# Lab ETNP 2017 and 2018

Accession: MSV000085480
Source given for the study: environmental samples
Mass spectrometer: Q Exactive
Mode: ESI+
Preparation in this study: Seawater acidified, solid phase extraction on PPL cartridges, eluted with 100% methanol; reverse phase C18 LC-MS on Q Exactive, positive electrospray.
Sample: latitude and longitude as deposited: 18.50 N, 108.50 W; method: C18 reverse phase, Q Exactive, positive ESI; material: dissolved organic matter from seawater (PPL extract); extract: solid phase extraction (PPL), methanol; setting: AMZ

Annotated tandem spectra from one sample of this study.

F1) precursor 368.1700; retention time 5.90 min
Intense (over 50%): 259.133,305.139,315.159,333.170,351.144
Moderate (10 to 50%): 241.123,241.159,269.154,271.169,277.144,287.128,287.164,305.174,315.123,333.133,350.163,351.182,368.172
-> C18H26NO7+; most likely C18H22O7 as [M+NH4]+. No structure assigned.
Fragment ions: 241.123: C16H17O2+; 241.159: C17H21O+; 259.133: C16H19O3+; 277.144: C16H21O4+; 287.128: C17H19O4+; 305.139: C17H21O5+; 315.123: C18H19O5+; 333.133: C18H21O6+; 351.144: C18H23O7+; 368.172: C18H26NO7+ (precursor)

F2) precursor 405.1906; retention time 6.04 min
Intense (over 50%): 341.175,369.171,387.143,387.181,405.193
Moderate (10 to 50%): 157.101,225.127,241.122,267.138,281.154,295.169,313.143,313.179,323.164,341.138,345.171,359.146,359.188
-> C22H29O7+; most likely C22H28O7 as [M+H]+. No structure assigned.
Fragment ions: 157.101: C12H13+; 225.127: C16H17O+; 241.122: C16H17O2+; 267.138: C18H19O2+; 281.154: C19H21O2+; 295.169: C20H23O2+; 313.143: C19H21O4+; 313.179: C20H25O3+; 323.164: C21H23O3+; 341.138: C20H21O5+; 341.175: C21H25O4+; 345.171: C20H25O5+; 369.171: C22H25O5+; 387.181: C22H27O6+; 405.193: C22H29O7+ (precursor)

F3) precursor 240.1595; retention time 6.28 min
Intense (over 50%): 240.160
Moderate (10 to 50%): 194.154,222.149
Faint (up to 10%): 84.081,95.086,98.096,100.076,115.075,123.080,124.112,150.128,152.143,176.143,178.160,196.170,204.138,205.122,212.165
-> Ion formula C13H22NO3+; adduct and structure open.
Fragment ions: 84.081: C5H10N+; 95.086: C7H11+; 98.096: C6H12N+; 100.076: C5H10NO+; 115.075: C6H11O2+; 123.080: C8H11O+; 124.112: C8H14N+; 150.128: C10H16N+; 152.143: C10H18N+; 176.143: C12H18N+; 178.160: C12H20N+; 194.154: C12H20NO+; 196.170: C12H22NO+; 204.138: C13H18NO+; 212.165: C12H22NO2+; 222.149: C13H20NO2+; 240.160: C13H22NO3+ (precursor)

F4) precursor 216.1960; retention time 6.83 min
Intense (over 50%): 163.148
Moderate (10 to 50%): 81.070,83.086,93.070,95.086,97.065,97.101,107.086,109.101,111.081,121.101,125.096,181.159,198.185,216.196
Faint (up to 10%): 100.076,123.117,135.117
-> Ion formula C12H26NO2+; adduct and structure open.
Fragment ions: 81.070: C6H9+; 83.086: C6H11+; 93.070: C7H9+; 95.086: C7H11+; 97.065: C6H9O+; 97.101: C7H13+; 100.076: C5H10NO+; 107.086: C8H11+; 109.101: C8H13+; 111.081: C7H11O+; 121.101: C9H13+; 123.117: C9H15+; 135.117: C10H15+; 163.148: C12H19+; 181.159: C12H21O+; 198.185: C12H24NO+; 216.196: C12H26NO2+ (precursor)

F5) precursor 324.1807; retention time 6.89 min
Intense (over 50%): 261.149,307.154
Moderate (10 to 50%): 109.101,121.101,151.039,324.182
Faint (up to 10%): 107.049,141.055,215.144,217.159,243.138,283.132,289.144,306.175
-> Ion formula C17H26NO5+; adduct and structure open.
Fragment ions: 109.101: C8H13+; 121.101: C9H13+; 141.055: C7H9O3+; 151.039: C8H7O3+; 215.144: C15H19O+; 217.159: C15H21O+; 243.138: C16H19O2+; 261.149: C16H21O3+; 289.144: C17H21O4+; 307.154: C17H23O5+; 324.182: C17H26NO5+ (precursor)

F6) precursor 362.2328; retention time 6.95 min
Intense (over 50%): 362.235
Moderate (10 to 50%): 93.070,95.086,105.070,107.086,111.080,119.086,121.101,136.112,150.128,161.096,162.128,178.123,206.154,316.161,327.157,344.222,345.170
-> C21H32NO4+; most likely C21H31NO4 as [M+H]+. No structure assigned.
Fragment ions: 93.070: C7H9+; 95.086: C7H11+; 105.070: C8H9+; 107.086: C8H11+; 111.080: C7H11O+; 119.086: C9H11+; 121.101: C9H13+; 136.112: C9H14N+; 150.128: C10H16N+; 161.096: C11H13O+; 162.128: C11H16N+; 178.123: C11H16NO+; 206.154: C13H20NO+; 344.222: C21H30NO3+; 362.235: C21H32NO4+ (precursor)

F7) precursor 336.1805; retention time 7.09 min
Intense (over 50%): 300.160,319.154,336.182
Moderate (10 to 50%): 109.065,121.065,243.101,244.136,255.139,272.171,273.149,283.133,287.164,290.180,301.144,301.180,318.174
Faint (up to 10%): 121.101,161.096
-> Ion formula C18H26NO5+; adduct and structure open.
Fragment ions: 109.065: C7H9O+; 121.065: C8H9O+; 121.101: C9H13+; 161.096: C11H13O+; 243.101: C15H15O3+; 255.139: C17H19O2+; 273.149: C17H21O3+; 283.133: C18H19O3+; 300.160: C18H22NO3+; 301.144: C18H21O4+; 319.154: C18H23O5+; 336.182: C18H26NO5+ (precursor)

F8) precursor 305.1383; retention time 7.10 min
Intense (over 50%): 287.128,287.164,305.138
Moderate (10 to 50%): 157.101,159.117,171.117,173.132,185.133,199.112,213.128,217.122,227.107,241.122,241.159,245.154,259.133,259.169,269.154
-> Ion formula C17H21O5+; adduct and structure open. May be an in-source fragment.
Fragment ions: 157.101: C12H13+; 159.117: C12H15+; 171.117: C13H15+; 173.132: C13H17+; 185.133: C14H17+; 199.112: C14H15O+; 213.128: C15H17O+; 217.122: C14H17O2+; 227.107: C15H15O2+; 241.122: C16H17O2+; 259.133: C16H19O3+; 287.128: C17H19O4+; 305.138: C17H21O5+ (precursor)

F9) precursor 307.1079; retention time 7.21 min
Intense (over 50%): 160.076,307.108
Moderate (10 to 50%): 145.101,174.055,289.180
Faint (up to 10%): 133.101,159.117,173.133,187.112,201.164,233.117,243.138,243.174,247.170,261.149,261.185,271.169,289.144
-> C18H15N2O3+; most likely C18H14N2O3 as [M+H]+. No structure assigned. Class: Isoindoles and derivatives.
Fragment ions: 160.076: C10H10NO+; 174.055: C10H8NO2+; 307.108: C18H15N2O3+ (precursor)
Possible structures for C18H14N2O3 [M+H]+ (probability): 2-[2-(3-oxo-1H-isoindol-2-yl)ethyl]isoindole-1,3-dione, O=C1c2ccccc2CN1CCN1C(=O)c2ccccc2C1=O, p=0.12; O=C1c2ccccc2C(=O)N1CCc1c[nH]c2ccc(O)cc12, p=0.07; something else, p=0.81

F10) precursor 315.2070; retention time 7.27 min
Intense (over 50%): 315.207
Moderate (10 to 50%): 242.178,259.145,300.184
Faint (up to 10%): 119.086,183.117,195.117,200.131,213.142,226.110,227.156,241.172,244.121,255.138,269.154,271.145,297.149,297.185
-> Ion formula C19H27N2O2+; adduct and structure open.
Fragment ions: 119.086: C9H11+; 183.117: C14H15+; 195.117: C15H15+; 200.131: C13H16N2+•; 242.178: C16H22N2+•; 244.121: C14H16N2O2+•; 255.138: C17H19O2+; 259.145: C15H19N2O2+; 269.154: C18H21O2+; 271.145: C16H19N2O2+; 300.184: C18H24N2O2+•; 315.207: C19H27N2O2+ (precursor)

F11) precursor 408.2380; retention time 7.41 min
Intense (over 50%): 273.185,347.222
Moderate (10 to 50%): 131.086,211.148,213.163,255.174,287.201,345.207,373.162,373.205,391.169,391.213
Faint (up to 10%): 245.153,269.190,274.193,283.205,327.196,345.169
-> Ion formula C22H34NO6+; adduct and structure open.
Fragment ions: 131.086: C10H11+; 211.148: C16H19+; 213.163: C16H21+; 245.153: C16H21O2+; 255.174: C18H23O+; 269.190: C19H25O+; 273.185: C18H25O2+; 283.205: C20H27O+; 287.201: C19H27O2+; 327.196: C21H27O3+; 345.169: C20H25O5+; 345.207: C21H29O4+; 347.222: C21H31O4+; 391.213: C22H31O6+

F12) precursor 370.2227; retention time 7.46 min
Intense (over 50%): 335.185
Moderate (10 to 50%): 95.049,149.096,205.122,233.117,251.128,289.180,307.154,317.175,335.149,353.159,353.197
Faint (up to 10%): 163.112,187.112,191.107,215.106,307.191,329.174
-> C19H32NO6+; most likely C19H28O6 as [M+NH4]+. No structure assigned.
Fragment ions: 95.049: C6H7O+; 149.096: C10H13O+; 163.112: C11H15O+; 187.112: C13H15O+; 191.107: C12H15O2+; 205.122: C13H17O2+; 251.128: C14H19O4+; 289.180: C18H25O3+; 307.154: C17H23O5+; 307.191: C18H27O4+; 317.175: C19H25O4+; 335.185: C19H27O5+; 353.197: C19H29O6+

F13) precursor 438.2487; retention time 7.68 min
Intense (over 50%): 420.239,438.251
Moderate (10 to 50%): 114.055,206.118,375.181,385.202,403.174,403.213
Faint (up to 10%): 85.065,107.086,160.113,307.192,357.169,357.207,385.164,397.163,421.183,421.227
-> Tentative composition C23H36NO7+.
Fragment ions: 85.065: C5H9O+; 107.086: C8H11+; 114.055: C5H8NO2+; 160.113: C11H14N+; 206.118: C12H16NO2+; 357.169: C21H25O5+; 357.207: C22H29O4+; 375.181: C21H27O6+; 385.202: C23H29O5+; 403.213: C23H31O6+; 420.239: C23H34NO6+; 438.251: C23H36NO7+ (precursor)

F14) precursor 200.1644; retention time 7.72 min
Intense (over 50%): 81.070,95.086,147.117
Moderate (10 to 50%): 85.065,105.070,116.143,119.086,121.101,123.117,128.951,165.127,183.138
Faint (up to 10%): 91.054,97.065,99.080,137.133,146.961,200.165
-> Ion formula C11H22NO2+; adduct and structure open.
Fragment ions: 81.070: C6H9+; 85.065: C5H9O+; 91.054: C7H7+; 95.086: C7H11+; 97.065: C6H9O+; 99.080: C6H11O+; 105.070: C8H9+; 116.143: C7H18N+; 119.086: C9H11+; 121.101: C9H13+; 123.117: C9H15+; 137.133: C10H17+; 147.117: C11H15+; 165.127: C11H17O+; 183.138: C11H19O2+; 200.165: C11H22NO2+ (precursor)

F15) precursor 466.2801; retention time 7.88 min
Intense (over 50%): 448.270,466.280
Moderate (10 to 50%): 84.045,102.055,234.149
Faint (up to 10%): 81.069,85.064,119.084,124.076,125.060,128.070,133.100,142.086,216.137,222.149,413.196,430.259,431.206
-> Ion formula C25H40NO7+; adduct and structure open.
Fragment ions: 84.045: C4H6NO+; 102.055: C4H8NO2+; 124.076: C7H10NO+; 142.086: C7H12NO2+; 222.149: C13H20NO2+; 234.149: C14H20NO2+; 448.270: C25H38NO6+; 466.280: C25H40NO7+ (precursor)

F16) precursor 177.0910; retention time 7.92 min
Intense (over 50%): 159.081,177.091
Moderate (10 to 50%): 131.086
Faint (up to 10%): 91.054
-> Ion formula C11H13O2+; adduct and structure open.
Fragment ions: 131.086: C10H11+; 159.081: C11H11O+; 177.091: C11H13O2+ (precursor)

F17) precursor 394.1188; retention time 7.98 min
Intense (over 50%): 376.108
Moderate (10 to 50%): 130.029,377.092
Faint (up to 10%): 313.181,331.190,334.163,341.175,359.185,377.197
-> C24H16N3O3+; most likely C24H15N3O3 as [M+H]+. No structure assigned.
Fragment ions: 376.108: C24H14N3O2+; 377.092: C24H13N2O3+

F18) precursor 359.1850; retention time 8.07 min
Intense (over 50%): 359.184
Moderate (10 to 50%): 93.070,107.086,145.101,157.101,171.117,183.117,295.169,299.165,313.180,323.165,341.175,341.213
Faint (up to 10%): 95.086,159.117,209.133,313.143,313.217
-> Ion formula C21H27O5+; adduct and structure open.
Fragment ions: 93.070: C7H9+; 95.086: C7H11+; 107.086: C8H11+; 145.101: C11H13+; 157.101: C12H13+; 159.117: C12H15+; 171.117: C13H15+; 183.117: C14H15+; 209.133: C16H17+; 295.169: C20H23O2+; 299.165: C19H23O3+; 313.143: C19H21O4+; 313.180: C20H25O3+; 323.165: C21H23O3+; 341.175: C21H25O4+; 359.184: C21H27O5+ (precursor)

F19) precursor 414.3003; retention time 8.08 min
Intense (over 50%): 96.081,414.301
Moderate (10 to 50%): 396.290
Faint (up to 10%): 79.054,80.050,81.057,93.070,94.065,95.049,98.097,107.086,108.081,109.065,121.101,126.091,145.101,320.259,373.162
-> Ion formula C26H40NO3+; adduct and structure open.
Fragment ions: 94.065: C6H8N+; 95.049: C6H7O+; 96.081: C6H10N+; 98.097: C6H12N+; 126.091: C7H12NO+; 320.259: C20H34NO2+; 396.290: C26H38NO2+; 414.301: C26H40NO3+ (precursor)

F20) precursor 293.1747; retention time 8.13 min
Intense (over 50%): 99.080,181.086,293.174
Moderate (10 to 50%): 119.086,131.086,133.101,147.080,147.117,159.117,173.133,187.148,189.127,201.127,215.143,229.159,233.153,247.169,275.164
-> Ion formula C17H25O4+; adduct and structure open.
Fragment ions: 99.080: C6H11O+; 119.086: C9H11+; 131.086: C10H11+; 133.101: C10H13+; 147.080: C10H11O+; 147.117: C11H15+; 159.117: C12H15+; 173.133: C13H17+; 181.086: C10H13O3+; 187.148: C14H19+; 189.127: C13H17O+; 201.127: C14H17O+; 215.143: C15H19O+; 229.159: C16H21O+; 233.153: C15H21O2+; 247.169: C16H23O2+; 275.164: C17H23O3+; 293.174: C17H25O4+ (precursor)

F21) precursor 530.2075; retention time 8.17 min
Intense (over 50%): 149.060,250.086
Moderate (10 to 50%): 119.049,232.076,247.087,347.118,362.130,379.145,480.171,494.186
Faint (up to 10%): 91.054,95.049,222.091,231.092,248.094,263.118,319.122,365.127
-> C33H28N3O4+; most likely C33H27N3O4 as [M+H]+. No structure assigned.
Fragment ions: 91.054: C7H7+; 95.049: C6H7O+; 119.049: C8H7O+; 149.060: C9H9O2+; 231.092: C16H11N2+; 232.076: C16H10NO+; 247.087: C16H11N2O+; 250.086: C16H12NO2+; 263.118: C17H15N2O+; 319.122: C23H15N2+; 347.118: C24H15N2O+; 362.130: C24H16N3O+; 379.145: C25H19N2O2+; 480.171: C32H22N3O2+; 494.186: C33H24N3O2+

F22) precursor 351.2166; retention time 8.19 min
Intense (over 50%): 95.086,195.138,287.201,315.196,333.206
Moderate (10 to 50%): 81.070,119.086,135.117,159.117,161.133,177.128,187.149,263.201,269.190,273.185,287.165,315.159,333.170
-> Ion formula C20H31O5+; adduct and structure open.
Fragment ions: 81.070: C6H9+; 95.086: C7H11+; 119.086: C9H11+; 135.117: C10H15+; 159.117: C12H15+; 161.133: C12H17+; 177.128: C12H17O+; 187.149: C14H19+; 195.138: C12H19O2+; 263.201: C17H27O2+; 269.190: C19H25O+; 273.185: C18H25O2+; 287.165: C18H23O3+; 287.201: C19H27O2+; 315.196: C20H27O3+; 333.206: C20H29O4+

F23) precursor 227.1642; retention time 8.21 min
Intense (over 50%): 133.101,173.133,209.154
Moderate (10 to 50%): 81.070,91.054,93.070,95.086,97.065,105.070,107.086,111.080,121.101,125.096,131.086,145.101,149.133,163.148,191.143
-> Ion formula C13H23O3+; adduct and structure open.
Fragment ions: 81.070: C6H9+; 91.054: C7H7+; 93.070: C7H9+; 95.086: C7H11+; 97.065: C6H9O+; 105.070: C8H9+; 107.086: C8H11+; 111.080: C7H11O+; 121.101: C9H13+; 125.096: C8H13O+; 131.086: C10H11+; 133.101: C10H13+; 145.101: C11H13+; 149.133: C11H17+; 163.148: C12H19+; 173.133: C13H17+; 191.143: C13H19O+; 209.154: C13H21O2+

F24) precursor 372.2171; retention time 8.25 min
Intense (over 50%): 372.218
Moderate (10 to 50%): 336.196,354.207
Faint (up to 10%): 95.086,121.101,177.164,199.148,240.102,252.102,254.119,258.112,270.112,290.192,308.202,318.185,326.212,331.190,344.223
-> Ion formula C22H30NO4+; adduct and structure open.
Fragment ions: 95.086: C7H11+; 121.101: C9H13+; 177.164: C13H21+; 199.148: C15H19+; 240.102: C15H14NO2+; 258.112: C15H16NO3+; 270.112: C16H16NO3+; 308.202: C21H26NO+; 318.185: C22H24NO+; 326.212: C21H28NO2+; 331.190: C20H27O4+; 336.196: C22H26NO2+; 344.223: C21H30NO3+; 354.207: C22H28NO3+; 372.218: C22H30NO4+ (precursor)

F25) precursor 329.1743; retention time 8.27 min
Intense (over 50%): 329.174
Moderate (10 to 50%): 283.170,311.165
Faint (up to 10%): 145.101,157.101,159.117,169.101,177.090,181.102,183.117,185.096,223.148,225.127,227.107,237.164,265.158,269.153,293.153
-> Ion formula C20H25O4+; adduct and structure open.
Fragment ions: 145.101: C11H13+; 157.101: C12H13+; 159.117: C12H15+; 169.101: C13H13+; 177.090: C11H13O2+; 181.102: C14H13+; 183.117: C14H15+; 185.096: C13H13O+; 223.148: C17H19+; 225.127: C16H17O+; 227.107: C15H15O2+; 237.164: C18H21+; 265.158: C19H21O+; 269.153: C18H21O2+; 283.170: C19H23O2+; 293.153: C20H21O2+; 311.165: C20H23O3+; 329.174: C20H25O4+ (precursor)

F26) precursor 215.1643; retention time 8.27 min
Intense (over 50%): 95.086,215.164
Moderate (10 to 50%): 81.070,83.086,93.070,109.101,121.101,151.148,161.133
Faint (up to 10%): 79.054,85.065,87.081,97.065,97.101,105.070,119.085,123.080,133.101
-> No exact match. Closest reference: 3-Hydroxydecanoic acid, CCCCCCCC(O)CC(=O)O ([M+H]+ 189.1485), shifted by +26.0157 (+C2H2). Formula C12H22O3, [M+H]+. Reads as C2H2 more (two carbons and a double bond). The formula is firmer than the structure.
Fragment ions: 79.054: C6H7+; 81.070: C6H9+; 83.086: C6H11+; 85.065: C5H9O+; 87.081: C5H11O+; 93.070: C7H9+; 95.086: C7H11+; 97.065: C6H9O+; 97.101: C7H13+; 105.070: C8H9+; 109.101: C8H13+; 119.085: C9H11+; 121.101: C9H13+; 133.101: C10H13+; 161.133: C12H17+; 215.164: C12H23O3+ (precursor)

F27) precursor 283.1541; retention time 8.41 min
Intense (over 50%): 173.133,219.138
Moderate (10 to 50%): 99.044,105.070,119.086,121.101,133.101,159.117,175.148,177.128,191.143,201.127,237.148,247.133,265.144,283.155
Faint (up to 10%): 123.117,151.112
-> Ion formula C15H23O5+; adduct and structure open.
Fragment ions: 99.044: C5H7O2+; 105.070: C8H9+; 119.086: C9H11+; 121.101: C9H13+; 123.117: C9H15+; 133.101: C10H13+; 151.112: C10H15O+; 159.117: C12H15+; 173.133: C13H17+; 175.148: C13H19+; 177.128: C12H17O+; 191.143: C13H19O+; 201.127: C14H17O+; 219.138: C14H19O2+; 237.148: C14H21O3+; 247.133: C15H19O3+; 265.144: C15H21O4+; 283.155: C15H23O5+ (precursor)

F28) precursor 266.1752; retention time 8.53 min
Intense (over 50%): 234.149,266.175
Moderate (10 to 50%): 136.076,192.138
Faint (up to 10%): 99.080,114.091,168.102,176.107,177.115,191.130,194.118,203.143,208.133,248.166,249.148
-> Ion formula C15H24NO3+; adduct and structure open.
Fragment ions: 99.080: C6H11O+; 136.076: C8H10NO+; 176.107: C11H14NO+; 192.138: C12H18NO+; 234.149: C14H20NO2+; 266.175: C15H24NO3+ (precursor)

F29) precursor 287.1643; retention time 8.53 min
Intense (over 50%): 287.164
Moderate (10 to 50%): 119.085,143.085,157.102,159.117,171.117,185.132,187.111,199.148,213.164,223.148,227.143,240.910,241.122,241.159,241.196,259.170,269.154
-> Ion formula C18H23O3+; adduct and structure open.
Fragment ions: 119.085: C9H11+; 143.085: C11H11+; 157.102: C12H13+; 159.117: C12H15+; 171.117: C13H15+; 185.132: C14H17+; 187.111: C13H15O+; 199.148: C15H19+; 213.164: C16H21+; 223.148: C17H19+; 227.143: C16H19O+; 241.122: C16H17O2+; 241.159: C17H21O+; 259.170: C17H23O2+; 269.154: C18H21O2+; 287.164: C18H23O3+ (precursor)
